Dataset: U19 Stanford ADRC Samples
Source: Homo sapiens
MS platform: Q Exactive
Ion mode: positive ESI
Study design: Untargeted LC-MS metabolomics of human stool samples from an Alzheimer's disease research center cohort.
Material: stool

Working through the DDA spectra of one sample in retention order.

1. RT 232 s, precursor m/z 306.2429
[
306.243  100 precursor
80.050  26 C5H6N+
69.070  2 C5H9+
83.086  1 C6H11+
81.053  1
55.055  1
57.070  1
97.101  1
]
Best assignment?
Composition C19H32NO2+; not identified further.

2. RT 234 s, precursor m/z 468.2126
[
468.212  100 precursor
408.193  47 C23H26N3O4+ loss of C2H4O2
98.984  35
287.139  32 C16H19N2O3+
299.139  31 C17H19N2O3+
301.155  18 C17H21N2O3+
415.321  18
343.129  17 C18H19N2O5+
409.196  17
91.891  16
81.070  15 C6H9+
271.107  15 C15H15N2O3+
173.021  14
397.310  14
]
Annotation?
Likely formula C25H29N3O6 ([M+H]+, ion C25H30N3O6+).

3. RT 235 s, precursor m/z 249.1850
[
249.185  100 precursor
121.101  75 C9H13+
93.070  45 C7H9+
107.086  35 C8H11+
135.117  27 C10H15+
79.054  25 C6H7+
67.055  22 C5H7+
81.070  21 C6H9+
95.086  20 C7H11+
137.097  17 C9H13O+
133.101  15 C10H13+
231.175  14 C16H23O+ loss of H2O
91.054  13 C7H7+
153.091  13 C9H13O2+ loss of C7H12
]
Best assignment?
Composition C16H25O2+; not identified further.

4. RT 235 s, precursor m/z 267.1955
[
249.185  100 C16H25O2+ loss of H2O
121.101  69 C9H13+
137.096  43 C9H13O+
93.070  34 C7H9+
107.086  30 C8H11+
133.102  29 C10H13+
151.112  28 C10H15O+
135.117  24 C10H15+
267.196  23 precursor
81.070  22 C6H9+
83.086  22 C6H11+
231.174  20 C16H23O+ loss of 2 H2O
213.164  20 C16H21+ loss of 3 H2O
95.086  19 C7H11+
]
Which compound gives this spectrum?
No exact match. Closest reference: FA 18:2;O3 ([M+H-2H2O]+ 293.2111), shifted by -26.0157 (-C2H2). 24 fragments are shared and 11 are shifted. Ion formula C16H27O3+. The scaffold is a hypothesis.

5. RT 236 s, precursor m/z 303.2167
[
249.185  100 C16H25O2+ loss of 3 H2O
121.101  29 C9H13+
250.188  19
93.070  15 C7H9+
107.086  13 C8H11+
135.117  12 C10H15+
231.174  11 C16H23O+ loss of H8O4
137.096  11 C9H13O+
267.196  11 C16H27O3+ loss of 2 H2O
133.101  10 C10H13+
213.164  9 C16H21+ loss of H10O5
81.070  9 C6H9+
180.102  8
95.086  8 C7H11+
]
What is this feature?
Likely formula C16H30O5 ([M+H]+, ion C16H31O5+). Likely class: Fatty Acyls.

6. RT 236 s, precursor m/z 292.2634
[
292.264  100 precursor
80.050  19 C5H6N+
168.102  11
171.138  7
173.081  4
275.201  4
69.070  4 C5H9+
55.055  3 C4H7+
105.070  3 C8H9+
83.086  3 C6H11+
108.081  3 C7H10N+
107.086  2 C8H11+
119.086  2 C9H11+
89.060  2
]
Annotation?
Composition C19H34NO+; not identified further.

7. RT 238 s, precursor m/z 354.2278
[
273.185  100 C18H25O2+ loss of CH7NO3
319.190  42 C19H27O4+ loss of H2O + NH3
291.195  24 C18H27O3+ loss of CH5NO2
274.188  17
227.180  16 C17H23+
95.086  14 C7H11+
337.201  13 C19H29O5+ loss of NH3
93.070  12 C7H9+
145.101  11 C11H13+
301.180  10 C19H25O3+ loss of 2 H2O + NH3
81.070  10 C6H9+
121.101  10 C9H13+
320.194  10
292.199  9
]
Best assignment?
Likely formula C19H28O5 ([M+NH4]+, ion C19H32NO5+).

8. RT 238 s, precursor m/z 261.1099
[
261.110  100 precursor
99.044  13 C5H7O2+
167.143  5
227.164  2
71.050  2 C4H7O+
90.977  2
109.101  1 C8H13+
139.073  1 C6H12NaO2+
227.128  1
149.133  1 C11H17+
58.066  1
121.101  1 C9H13+
93.070  1 C7H9+
107.086  1 C8H11+
]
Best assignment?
Likely formula C13H18O4 ([M+Na]+, ion C13H18NaO4+). Likely class: Benzene and substituted derivatives. Another ion of the same compound would help confirm this.

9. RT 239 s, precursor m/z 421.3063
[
114.092  100 C6H12NO+
131.118  80 C6H15N2O+
403.296  63 C24H39N2O3+ loss of H2O
255.175  41
115.087  40 C5H11N2O+
157.097  33 C7H13N2O2+
70.065  31 C4H8N+
93.070  29 C7H9+
95.086  28 C7H11+
67.055  24 C5H7+
81.070  20 C6H9+
119.086  18 C9H11+
277.217  17 C18H29O2+
109.101  17 C8H13+
]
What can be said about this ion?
The ion is best explained as C24H41N2O4+.

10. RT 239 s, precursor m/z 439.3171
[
70.065  100 C4H8N+
112.076  59 C6H10NO+
129.102  49 C6H13N2O+
147.113  45 C6H15N2O2+
421.307  25 C24H41N2O4+ loss of H2O
182.118  22 C10H16NO2+
95.086  20 C7H11+
93.070  18 C7H9+
107.086  17 C8H11+
109.065  17 C7H9O+
149.096  17 C10H13O+
109.101  16 C8H13+
119.086  16 C9H11+
257.190  15
]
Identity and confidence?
Best ion formula, uncertain: C24H43N2O5+.

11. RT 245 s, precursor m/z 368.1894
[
368.190  100 precursor
132.012  88 C4H6NO2S+
308.168  41 C17H26NO2S+ loss of C2H4O2
116.071  33 C5H10NO2+
322.184  30 C18H28NO2S+ loss of CH2O2
93.070  15 C7H9+
119.086  15 C9H11+
107.086  15 C8H11+
79.054  15 C6H7+
121.102  15 C9H13+
81.070  14 C6H9+
95.086  14 C7H11+
192.033  12 C6H10NO4S+
262.162  11 C16H24NS+
]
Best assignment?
Likely formula C19H29NO4S ([M+H]+, ion C19H30NO4S+).

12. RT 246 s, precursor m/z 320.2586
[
320.259  100 precursor
80.050  22 C5H6N+
220.207  3 C15H26N+
55.055  2 C4H7+
83.086  2 C6H11+
123.081  1 C8H11O+
81.070  1 C6H9+
304.226  1 C19H30NO2+ loss of CH4
199.170  1 C12H23O2+
101.060  1 C5H9O2+
95.086  1 C7H11+
57.070  1 C4H9+
81.053  1
97.065  1
]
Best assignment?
Composition C20H34NO2+; not identified further.

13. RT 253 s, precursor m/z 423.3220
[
114.092  100 C6H12NO+
131.118  79 C6H15N2O+
405.311  73 C24H41N2O3+ loss of H2O
257.190  66
115.087  50 C5H11N2O+
157.097  49 C7H13N2O2+
387.301  25 C24H39N2O2+ loss of 2 H2O
229.195  23 C17H25+
81.070  21 C6H9+
406.315  20
67.055  19 C5H7+
72.081  17 C4H10N+
95.086  16 C7H11+
131.086  16 C10H11+
]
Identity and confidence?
Likely formula C24H42N2O4 ([M+H]+, ion C24H43N2O4+).

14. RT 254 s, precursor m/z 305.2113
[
149.096  100 C10H13O+
180.102  32
90.977  30
199.170  10 C12H23O2+
125.096  9 C8H13O+
150.100  8
107.086  7 C8H11+
91.892  7
95.086  6 C7H11+
80.050  6
97.065  5 C6H9O+
93.070  5 C7H9+
123.081  5 C8H11O+
99.044  4 C5H7O2+
]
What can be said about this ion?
Likely formula C19H28O3 ([M+H]+, ion C19H29O3+).
Structure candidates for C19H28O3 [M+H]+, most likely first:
Cc1cc(C)c2c(c1C)OC(C)(CCCC(C)C(=O)O)CC2 (in silico): 15%
other: 85%

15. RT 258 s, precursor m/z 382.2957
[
301.216  100 C20H29O2+ loss of C2H11NO2
133.102  76 C10H13+
207.138  66 C13H19O2+
95.086  65 C7H11+
159.117  65 C12H15+
187.148  64 C14H19+
81.070  53 C6H9+
119.086  46 C9H11+
93.070  45 C7H9+
161.132  37 C12H17+
107.086  37 C8H11+
105.070  36 C8H9+
145.101  35 C11H13+
109.101  35 C8H13+
]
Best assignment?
Best ion formula, uncertain: C22H40NO4+.

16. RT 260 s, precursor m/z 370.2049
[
370.205  100 precursor
132.012  68 C4H6NO2S+
310.183  35 C17H28NO2S+ loss of C2H4O2
95.086  21 C7H11+
324.200  19 C18H30NO2S+ loss of CH2O2
195.100  16
119.086  16 C9H11+
246.113  15
116.071  14 C5H10NO2+
81.070  14 C6H9+
317.212  14
93.070  13 C7H9+
107.086  12 C8H11+
109.101  12 C8H13+
]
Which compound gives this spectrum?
Likely formula C19H31NO4S ([M+H]+, ion C19H32NO4S+).

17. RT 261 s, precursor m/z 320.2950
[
320.295  100 precursor
80.050  19 C5H6N+
69.070  2 C5H9+
55.055  1 C4H7+
83.086  1 C6H11+
81.053  1
97.101  1 C7H13+
57.070  1
]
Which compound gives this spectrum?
Likely formula C21H38NO ([M]+, ion C21H38NO+). Likely class: Pyridines and derivatives.
Structure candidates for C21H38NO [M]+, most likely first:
16-pyridin-1-ium-1-ylhexadecan-1-ol, OCCCCCCCCCCCCCCCC[n+]1ccccc1: 16%
other: 84%

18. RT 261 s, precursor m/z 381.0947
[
381.095  100 precursor
95.086  17 C7H11+
91.892  13
81.070  13 C6H9+
133.102  12 C10H13+
145.101  12 C11H13+
159.117  12 C12H15+
107.086  10 C8H11+
301.216  10
123.081  10 C8H11O+
169.159  10
121.101  8 C9H13+
93.070  8 C7H9+
210.122  8
]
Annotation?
Likely formula C19H18O7 ([M+Na]+, ion C19H18NaO7+). Likely class: Benzene and substituted derivatives. Another ion of the same compound would help confirm this.

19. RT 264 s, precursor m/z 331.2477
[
189.113  100 C9H17O4+
125.096  78 C8H13O+
97.101  49 C7H13+
171.102  40 C9H15O3+
149.060  29 C9H9O2+
143.107  16 C8H15O2+
83.086  15 C6H11+
107.086  13 C8H11+
165.055  11
153.091  11 C9H13O2+
190.116  10
55.055  10 C4H7+
81.070  9 C6H9+
135.081  7 C9H11O+
]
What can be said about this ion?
Likely formula C18H34O5 ([M+H]+, ion C18H35O5+).

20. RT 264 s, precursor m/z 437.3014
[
70.065  100 C4H8N+
112.076  61 C6H10NO+
419.291  45 C24H39N2O4+ loss of H2O
81.070  35 C6H9+
401.280  29 C24H37N2O3+ loss of 2 H2O
145.134  28 C7H17N2O+
129.103  27 C6H13N2O+
128.107  26 C7H14NO+
67.055  24 C5H7+
419.326  23
95.086  22 C7H11+
115.087  20 C5H11N2O+
99.081  17 C6H11O+
109.101  16 C8H13+
]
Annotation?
Best ion formula, uncertain: C24H41N2O5+.

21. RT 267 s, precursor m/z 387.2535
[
105.070  100 C8H9+
369.243  25 C24H33O3+ loss of H2O
387.253  13 precursor
370.246  12
95.086  11 C7H11+
93.070  10 C7H9+
81.070  10 C6H9+
311.201  9 C21H27O2+ loss of C3H8O2
147.117  9 C11H15+
119.086  8 C9H11+
69.034  8 C4H5O+
121.065  7 C8H9O+
133.101  7 C10H13+
173.096  6 C12H13O+
]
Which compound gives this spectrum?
Composition C24H35O4+; not identified further.

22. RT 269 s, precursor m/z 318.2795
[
318.280  100 precursor
80.050  26 C5H6N+
69.070  2 C5H9+
83.086  2 C6H11+
81.070  2 C6H9+
95.086  2 C7H11+
121.101  2 C9H13+
109.101  1 C8H13+
97.101  1 C7H13+
81.053  1
55.055  1 C4H7+
256.264  1
57.070  1
107.086  1
]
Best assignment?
Composition C21H36NO+; not identified further.

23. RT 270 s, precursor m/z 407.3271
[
114.092  100 C6H12NO+
131.118  66 C6H15N2O+
355.264  45
373.274  40
327.269  30 C23H35O+ loss of CH8N2O2
72.081  26 C4H10N+
259.206  20 C18H27O+
309.258  17 C23H33+ loss of CH10N2O3
391.285  15
215.180  15 C16H23+
348.290  14 C22H38NO2+ loss of C2H5NO
337.253  13
147.117  13 C11H15+
81.070  13 C6H9+
]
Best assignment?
Formula only (level 4): C24H42N2O3, [M+H]+.

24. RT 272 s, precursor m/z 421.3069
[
403.296  100 C24H39N2O3+ loss of H2O
114.092  64 C6H12NO+
131.118  36 C6H15N2O+
404.299  32
147.081  25 C10H11O+
175.076  24 C11H11O2+
81.070  23 C6H9+
67.055  21 C5H7+
273.185  21 C18H25O2+
255.175  18
344.259  17 C22H34NO2+ loss of C2H7NO2
163.075  16 C10H11O2+
72.081  15 C4H10N+
245.190  13 C17H25O+
]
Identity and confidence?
Likely formula C24H40N2O4 ([M+H]+, ion C24H41N2O4+).

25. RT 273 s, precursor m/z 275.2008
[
275.201  100 precursor
119.086  32 C9H11+
147.117  30 C11H15+
133.101  26 C10H13+
159.117  22 C12H15+
105.070  21 C8H9+
95.086  18 C7H11+
91.054  17 C7H7+
257.190  17 C18H25O+ loss of H2O
81.070  16 C6H9+
93.070  15 C7H9+
145.102  13 C11H13+
185.133  12 C14H17+ loss of C4H10O2
88.076  12
]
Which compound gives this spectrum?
Composition C18H27O2+; not identified further. Likely class: Fatty Acyls.

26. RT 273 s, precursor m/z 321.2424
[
199.170  100 C12H23O2+
191.180  56 C14H23+
303.232  33 C20H31O2+ loss of H2O
80.050  31
121.101  29 C9H13+
95.086  29 C7H11+
81.070  28 C6H9+
135.117  21 C10H15+
109.101  21 C8H13+
133.101  16 C10H13+
99.044  14 C5H7O2+
189.164  13 C14H21+
123.117  12 C9H15+
119.086  11 C9H11+
]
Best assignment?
Composition C20H33O3+; not identified further.

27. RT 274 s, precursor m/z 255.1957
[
237.185  100 C15H25O2+ loss of H2O
191.180  82 C14H23+ loss of CH2O2 + H2O
109.101  73 C8H13+
121.101  53 C9H13+
95.086  42 C7H11+
219.174  39 C15H23O+ loss of 2 H2O
107.086  37 C8H11+
69.070  37 C5H9+
135.117  32 C10H15+
83.086  29 C6H11+
137.097  28 C9H13O+
161.133  27 C12H17+ loss of C3H10O3
113.060  22 C6H9O2+
123.081  22 C8H11O+
]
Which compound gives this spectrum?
Composition C15H27O3+; not identified further.

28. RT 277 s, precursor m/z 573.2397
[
250.103  100 C17H13FN+
292.150  79 C20H19FN+
290.134  63 C20H17FN+
438.208  45
437.263  29 C32H34F+
293.153  26
464.185  22 C30H26NO4+
251.107  17
291.138  16
316.114  14
108.045  12 C6H6NO+
276.119  10 C19H15FN+
439.210  9
304.114  9
]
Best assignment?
Likely formula C33H33FN2O6 ([M+H]+, ion C33H34FN2O6+).

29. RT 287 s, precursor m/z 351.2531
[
259.206  100 C18H27O+ loss of C3H8O3
133.101  65 C10H13+
93.070  59 C7H9+
147.117  59 C11H15+
135.117  50 C10H15+
121.101  49 C9H13+
119.086  44 C9H11+
107.086  43 C8H11+
105.070  43 C8H9+
79.054  39 C6H7+
95.086  38 C7H11+
161.133  37 C12H17+
351.253  37 precursor
67.055  36 C5H7+
]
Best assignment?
Composition C21H35O4+; not identified further.

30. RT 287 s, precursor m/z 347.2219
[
165.091  100 C10H13O2+
203.107  49 C13H15O2+
329.211  37 C21H29O3+ loss of H2O
347.222  30 precursor
191.107  30 C12H15O2+
151.076  24 C9H11O2+
311.202  21 C21H27O2+ loss of 2 H2O
95.086  19 C7H11+
81.070  19 C6H9+
109.102  18 C8H13+
159.117  17 C12H15+
149.097  15 C10H13O+
330.216  15
91.892  15
]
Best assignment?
Composition C21H31O4+; not identified further.

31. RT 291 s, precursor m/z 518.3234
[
184.074  100 C5H15NO4P+
104.107  19 C5H14NO+
86.097  12 C5H12N+
185.077  6
125.000  4 C2H6O4P+
60.081  3
264.269  2
91.891  2
149.060  2
67.055  2
91.893  2
193.908  1
150.064  1
151.112  1
]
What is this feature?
Level 3: LPC 18:3 | C26H48NO7P | [M+H]+.

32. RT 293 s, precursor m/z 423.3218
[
405.311  100 C24H41N2O3+ loss of H2O
114.092  73 C6H12NO+
406.315  47
90.977  35
131.118  33 C6H15N2O+
163.075  23 C10H11O2+
72.081  19 C4H10N+
69.070  18 C5H9+
275.200  18 C18H27O2+
346.275  17 C22H36NO2+ loss of C2H7NO2
220.935  15
257.191  15
151.075  13 C9H11O2+
70.065  12 C4H8N+
]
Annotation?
Composition C24H43N2O4+; not identified further.

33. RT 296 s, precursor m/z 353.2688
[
261.221  100 C18H29O+ loss of C3H8O3
81.070  88 C6H9+
95.086  79 C7H11+
103.075  67 C5H11O2+
109.101  65 C8H13+
67.055  53 C5H7+
135.117  51 C10H15+
93.070  45 C7H9+
121.101  38 C9H13+
107.086  38 C8H11+
149.133  35 C11H17+
243.211  35 C18H27+
123.117  26 C9H15+
353.268  25 precursor
]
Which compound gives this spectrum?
Composition C21H37O4+; not identified further. Likely class: Fatty Acyls.
